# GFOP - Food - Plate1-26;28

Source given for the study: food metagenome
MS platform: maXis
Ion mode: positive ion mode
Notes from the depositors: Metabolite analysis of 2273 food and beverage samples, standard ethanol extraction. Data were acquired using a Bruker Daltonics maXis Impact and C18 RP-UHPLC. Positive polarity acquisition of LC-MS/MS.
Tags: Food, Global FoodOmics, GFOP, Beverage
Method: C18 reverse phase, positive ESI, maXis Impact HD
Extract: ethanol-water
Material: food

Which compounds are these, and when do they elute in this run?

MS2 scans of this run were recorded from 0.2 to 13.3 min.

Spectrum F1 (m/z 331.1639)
120.081  100.0 [C8H10N+]; 121.084  8.7; 149.057  14.2; 166.086  51.0 [C9H12NO2+]; 167.091  5.6
Annotation: The ion is C18H23N2O4+. Likely class: Carboxylic acids and derivatives. RT = 0.5 min

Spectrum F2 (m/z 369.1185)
117.032  5.6; 145.029  38.7 [C9H5O2+]; 149.060  15.0 [C9H9O2+]; 177.054  100.0 [C10H9O3+]; 178.058  8.8
Annotation: 4-Feruloylquinic acid, C17H20O9, [M+H]+, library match (level 2). SMILES COc1cc(C=CC(=O)OC2C(O)CC(O)(C(=O)O)CC2O)ccc1O Ambiguous: 3-O-Feruloylquinic acid (COc1cc(C=CC(=O)OC2CC(O)(C(=O)O)CC(O)C2O)ccc1O) fits too. Belongs to Organic oxygen compounds > Organooxygen compounds. RT = 3.4 min

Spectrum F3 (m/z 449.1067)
201.002  4.2 [C7H5O7+]; 219.020  6.9; 237.029  11.2; 262.032  4.5; 287.055  100.0 [C15H11O6+]; 288.058  23.2; 334.058  4.9; 361.024  10.0; 379.033  15.5
Annotation: The ion is C21H21O11+. RT = 2.9 min

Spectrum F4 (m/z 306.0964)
119.049  7.2 [C8H7O+]; 130.065  100.0 [C9H8N+]; 131.065  8.7; 147.044  11.0 [C9H7O2+]; 175.039  34.1 [C10H7O3+]; 207.065  37.1 [C11H11O4+]; 251.091  93.4 [C13H15O5+]
Annotation: Best ion formula, uncertain: C15H16NO6+. RT = 3.2 min.
Ranked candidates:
O=C1OC2C(O)COC2(O)C1(O)Cc1c[nH]c2ccccc12 as [M+H]+ (0.12)
O=C(O)C1OC([n+]2ccc3ccccc3c2)C(O)C(O)C1O as [M]+ (in silico) (0.05)
O=C(O)C1OC([n+]2cccc3ccccc32)C(O)C(O)C1O as [M]+ (in silico) (0.05)
not listed (0.78)

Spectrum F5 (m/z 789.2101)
303.049  100.0 [C15H11O7+]; 304.052  12.5; 465.102  24.5 [C21H21O12+]; 466.107  5.6
Annotation: The ion is C33H41O22+. Likely class: Flavonoids. RT = 2.6 min

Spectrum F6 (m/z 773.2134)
287.054  100.0 [C15H11O6+]; 288.058  17.9; 449.108  34.1 [C21H21O11+]; 450.110  9.4
Annotation: The ion is C33H41O21+. Likely class: Flavonoids. RT = 2.9 min

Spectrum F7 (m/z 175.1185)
60.060  5.0; 70.066  100.0; 71.051  6.5; 84.082  5.1; 97.076  6.6; 98.059  4.5; 112.088  7.5; 116.071  29.6 [C5H10NO2+]; 130.097  62.0 [C5H12N3O+]; 158.093  11.2; 175.119  15.2 [C6H15N4O2+ (precursor)]
Annotation: C6H14N4O2, seen as [M+H]+. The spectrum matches Arginine, NC(N)=NCCCC(N)C(=O)O (MSI level 2). Belongs to Organic acids and derivatives / Carboxylic acids and derivatives. RT = 0.2 min
